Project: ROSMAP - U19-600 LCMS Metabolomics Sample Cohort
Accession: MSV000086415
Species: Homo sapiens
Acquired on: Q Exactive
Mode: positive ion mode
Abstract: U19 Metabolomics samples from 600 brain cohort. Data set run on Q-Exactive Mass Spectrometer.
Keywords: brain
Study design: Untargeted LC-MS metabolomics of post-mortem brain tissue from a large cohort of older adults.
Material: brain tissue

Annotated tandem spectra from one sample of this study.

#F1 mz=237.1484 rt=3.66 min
59.0500 -> 11 C3H7O+; 81.0705 -> 10 C6H9+; 90.9771 -> 11; 95.0860 -> 15 C7H11+; 107.0858 -> 10 C8H11+; 109.0052 -> 11; 109.1016 -> 12 C8H13+; 123.0807 -> 34 C8H11O+; 127.0156 -> 53; 133.1012 -> 12 C10H13+; 135.1169 -> 16 C10H15+; 137.0960 -> 41 C9H13O+; 154.9670 -> 11; 159.1170 -> 33 C12H15+ (C2H6O3 lost); 161.0963 -> 14 C11H13O+ (C3H8O2 lost); 172.9775 -> 29; 177.1275 -> 17 C12H17O+ (C2H4O2 lost); 179.1067 -> 100 C11H15O2+ (C3H6O lost); 180.1099 -> 14; 190.9880 -> 15; 213.9234 -> 13; 237.1471 -> 10 C14H21O3+ precursor
Interpretation: C14H21O3+; most likely C14H20O3 as [M+H]+. No structure assigned. Estimated probability 0.90.
Chance of each structure for C14H20O3 [M+H]+: CC(=O)C=C(C)C12OOC(C=C1C)CC2(C)C, p=34%; 4-[5-(4-oxopentan-2-yl)furan-2-yl]pentan-2-one, CC(=O)CC(C)c1ccc(C(C)CC(C)=O)o1, p=10%; CC(=O)C=C(C)C1(O)C(C)=CC(=O)CC1(C)C, p=3%; something else, p=53%

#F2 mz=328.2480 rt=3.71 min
67.0549 -> 31 C5H7+; 71.0862 -> 19 C5H11+; 83.0862 -> 9 C6H11+; 95.0861 -> 16 C7H11+; 99.0809 -> 10 C6H11O+; 109.1015 -> 73 C8H13+; 119.0858 -> 11 C9H11+; 137.0961 -> 10 C9H13O+; 149.0598 -> 9 C9H9O2+; 151.1115 -> 13 C10H15O+; 155.1066 -> 77 C9H15O2+; 170.1176 -> 13 C9H16NO2+; 172.1332 -> 100 C9H18NO2+; 173.1173 -> 73 C9H17O3+; 173.1369 -> 9; 177.1274 -> 12 C12H17O+; 209.1172 -> 30; 264.8726 -> 25; 275.2007 -> 14 C18H27O2+ (2 H2O + NH3 lost); 292.2269 -> 35 C18H30NO2+ (2 H2O lost); 293.2112 -> 25 C18H29O3+ (H2O + NH3 lost); 295.1899 -> 15
Interpretation: The ion is C18H34NO4+. Estimated probability 1.00.

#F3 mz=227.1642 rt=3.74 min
57.0707 -> 5 C4H9+; 90.9772 -> 10; 109.0652 -> 3; 121.1015 -> 2; 123.0805 -> 7 C8H11O+; 128.9509 -> 3; 149.0961 -> 2; 153.0909 -> 6 C9H13O2+ (C4H10O lost); 163.9402 -> 8; 169.0860 -> 4; 181.9508 -> 3; 186.9563 -> 3; 209.1536 -> 100 C13H21O2+ (H2O lost); 210.1569 -> 15; 227.1638 -> 3 C13H23O3+ precursor
Interpretation: C13H23O3+; most likely C13H22O3 as [M+H]+. No structure assigned. Estimated probability 0.93.

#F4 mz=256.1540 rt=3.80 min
59.0499 -> 4; 105.0339 -> 51 C7H5O+; 106.0372 -> 5; 163.0754 -> 100 C10H11O2+ (C3H11NO2 lost); 164.0788 -> 14
Interpretation: C13H22NO4+; most likely C13H18O4 as [M+NH4]+. No structure assigned. Estimated probability 0.97.
Chance of each structure for C13H18O4 [M+NH4]+: 1-(2-hydroxypropoxy)propan-2-yl benzoate, CC(O)COCC(C)OC(=O)c1ccccc1, p=13%; 1-(1-hydroxypropan-2-yloxy)propan-2-yl benzoate, CC(CO)OCC(C)OC(=O)c1ccccc1, p=10%; 2-(2-hydroxypropoxy)propyl benzoate, CC(O)COC(C)COC(=O)c1ccccc1, p=4%; 2-(1-hydroxypropan-2-yloxy)propyl benzoate, CC(CO)OC(C)COC(=O)c1ccccc1, p=3%; something else, p=70%

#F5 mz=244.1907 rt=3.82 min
57.0707 -> 4; 67.0550 -> 4 C5H7+; 81.0704 -> 11 C6H9+; 83.0861 -> 9 C6H11+; 93.0703 -> 4; 95.0860 -> 8 C7H11+; 97.1015 -> 6 C7H13+; 100.0761 -> 3; 107.0857 -> 8 C8H11+; 121.1013 -> 6 C9H13+; 142.1590 -> 4 C9H20N+; 163.1481 -> 15 C12H19+ (CH7NO3 lost); 169.0858 -> 3; 173.1326 -> 4 C13H17+ (H9NO3 lost); 180.1746 -> 28 C12H22N+ (CH2O2 + H2O lost); 181.1585 -> 6 C12H21O+ (CH5NO2 lost); 181.1780 -> 4; 208.1696 -> 13 C13H22NO+ (2 H2O lost); 226.1800 -> 100 C13H24NO2+ (H2O lost); 226.2164 -> 6; 227.1835 -> 19; 229.1256 -> 4
Interpretation: C13H26NO3+; most likely C13H25NO3 as [M+H]+. No structure assigned. Estimated probability 0.96.
Chance of each structure for C13H25NO3 [M+H]+: 13-amino-13-oxotridecanoic acid, NC(=O)CCCCCCCCCCCC(=O)O (in silico), p=21%; something else, p=79%

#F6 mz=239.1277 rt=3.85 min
59.0499 -> 36 C3H7O+; 105.0339 -> 100 C7H5O+; 106.0372 -> 8; 163.0753 -> 84 C10H11O2+ (C3H8O2 lost); 164.0787 -> 10
Interpretation: C13H19O4+; most likely C13H18O4 as [M+H]+. No structure assigned. Estimated probability 0.99.
Chance of each structure for C13H18O4 [M+H]+: 2-[2-(2-methoxyethoxy)ethoxy]-1-phenylethanone, COCCOCCOCC(=O)c1ccccc1, p=14%; 1-(2-hydroxypropoxy)propan-2-yl benzoate, CC(O)COCC(C)OC(=O)c1ccccc1, p=9%; something else, p=77%

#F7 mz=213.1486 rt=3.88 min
67.0550 -> 41 C5H7+; 69.0706 -> 18 C5H9+; 81.0705 -> 94 C6H9+; 83.0861 -> 25 C6H11+; 88.0762 -> 58; 93.0704 -> 32 C7H9+; 95.0860 -> 100 C7H11+; 97.0652 -> 20 C6H9O+; 97.1017 -> 19 C7H13+; 100.1126 -> 30; 109.1016 -> 23 C8H13+; 119.0857 -> 22 C9H11+ (C3H10O3 lost); 121.1014 -> 28 C9H13+ (C3H8O3 lost); 123.0807 -> 27 C8H11O+ (C4H10O2 lost); 131.9298 -> 47; 133.1013 -> 20 C10H13+ (C2H8O3 lost); 135.1170 -> 26 C10H15+ (C2H6O3 lost); 149.1325 -> 20 C11H17+ (CH2O2 + H2O lost); 149.9405 -> 52; 161.1326 -> 32; 179.1430 -> 20; 195.1382 -> 18 C12H19O2+ (H2O lost)
Interpretation: The ion is C12H21O3+. Estimated probability 1.00.

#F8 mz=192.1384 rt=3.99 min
72.0451 -> 3; 100.0761 -> 6 C5H10NO+ (C7H8 lost); 107.9601 -> 4; 110.0091 -> 4; 119.0494 -> 100 C8H7O+ (C4H11N lost); 120.0528 -> 11; 128.0195 -> 23; 129.0201 -> 4; 130.0171 -> 4; 135.0443 -> 6; 170.9729 -> 4; 192.1384 -> 85 C12H18NO+ precursor
Interpretation: The ion is C12H18NO+. Estimated probability 1.00.

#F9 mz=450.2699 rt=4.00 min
55.0550 -> 5 C4H7+; 67.0550 -> 5 C5H7+; 69.0705 -> 5 C5H9+; 83.0863 -> 7 C6H11+; 90.9773 -> 13; 91.8874 -> 8; 97.1016 -> 29 C7H13+; 107.0859 -> 9 C8H11+; 124.1107 -> 4; 125.0963 -> 46 C8H13O+; 135.0805 -> 5 C9H11O+; 143.1068 -> 9 C8H15O2+; 171.1016 -> 27 C9H15O3+; 189.1120 -> 52 C9H17O4+; 209.0084 -> 4 C9H5O6+; 227.1278 -> 97 C12H19O4+; 228.1309 -> 12; 241.1452 -> 6; 245.1384 -> 100 C12H21O5+; 246.1422 -> 18; 397.2229 -> 12 C21H33O7+ (2 H2O + NH3 lost); 415.2339 -> 20 C21H35O8+ (H2O + NH3 lost)
Interpretation: Best ion formula, uncertain: C21H40NO9+.

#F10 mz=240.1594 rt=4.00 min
59.0499 -> 16 C3H7O+; 69.0706 -> 10 C5H9+; 86.0606 -> 14 C4H8NO+; 87.0446 -> 5 C4H7O2+; 97.1017 -> 6 C7H13+; 105.0340 -> 21 C7H5O+; 109.1015 -> 5 C8H13+; 111.1171 -> 5 C8H15+; 131.9746 -> 13; 137.0960 -> 7 C9H13O+; 154.1227 -> 27 C9H16NO+ (C4H6O2 lost); 159.9693 -> 21; 163.0754 -> 13 C10H11O2+ (C3H11NO lost); 164.0789 -> 9; 166.0863 -> 13 C9H12NO2+ (C4H10O lost); 177.9797 -> 14; 194.1540 -> 19 C12H20NO+ (CH2O2 lost); 195.1573 -> 6; 198.2218 -> 6; 222.1489 -> 100 C13H20NO2+ (H2O lost); 223.1520 -> 16; 240.1594 -> 32 C13H22NO3+ precursor
Interpretation: The ion is C13H22NO3+. Estimated probability 0.98.

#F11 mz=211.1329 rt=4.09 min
55.0550 -> 13 C4H7+; 67.0550 -> 13 C5H7+; 69.0706 -> 12 C5H9+; 80.9485 -> 13; 81.0705 -> 27 C6H9+; 83.0862 -> 21 C6H11+; 88.0763 -> 12; 88.9532 -> 12; 93.0704 -> 18 C7H9+; 95.0497 -> 11 C6H7O+; 95.0860 -> 35 C7H11+; 105.0339 -> 59 C7H5O+; 107.0858 -> 9 C8H11+; 109.1015 -> 11 C8H13+; 119.0858 -> 15 C9H11+ (C3H8O3 lost); 121.1015 -> 10 C9H13+ (C3H6O3 lost); 133.1012 -> 11 C10H13+ (C2H6O3 lost); 149.0598 -> 100 C9H9O2+ (C3H10O lost); 149.1328 -> 11 C11H17+ (CH2O3 lost); 150.0630 -> 11; 175.1481 -> 12; 193.1224 -> 10 C12H17O2+ (H2O lost)
Interpretation: The ion is C12H19O3+. Estimated probability 1.00.

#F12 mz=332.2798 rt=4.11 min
55.0550 -> 18 C4H7+; 57.0707 -> 29 C4H9+; 67.0550 -> 25 C5H7+; 69.0706 -> 18 C5H9+; 81.0705 -> 33 C6H9+; 83.0861 -> 29 C6H11+; 85.1018 -> 20 C6H13+; 93.0704 -> 17 C7H9+; 95.0861 -> 39 C7H11+; 97.1016 -> 21 C7H13+; 109.1016 -> 26 C8H13+; 111.0808 -> 18 C7H11O+; 121.1014 -> 25 C9H13+; 125.0962 -> 20 C8H13O+; 129.0912 -> 100 C7H13O2+; 135.1170 -> 14 C10H15+; 149.0599 -> 29; 155.1067 -> 15 C9H15O2+; 263.2007 -> 15; 277.2162 -> 13; 279.2320 -> 21 C18H31O2+ (2 H2O + NH3 lost); 296.2308 -> 14
Interpretation: The ion is C18H38NO4+. Estimated probability 1.00.
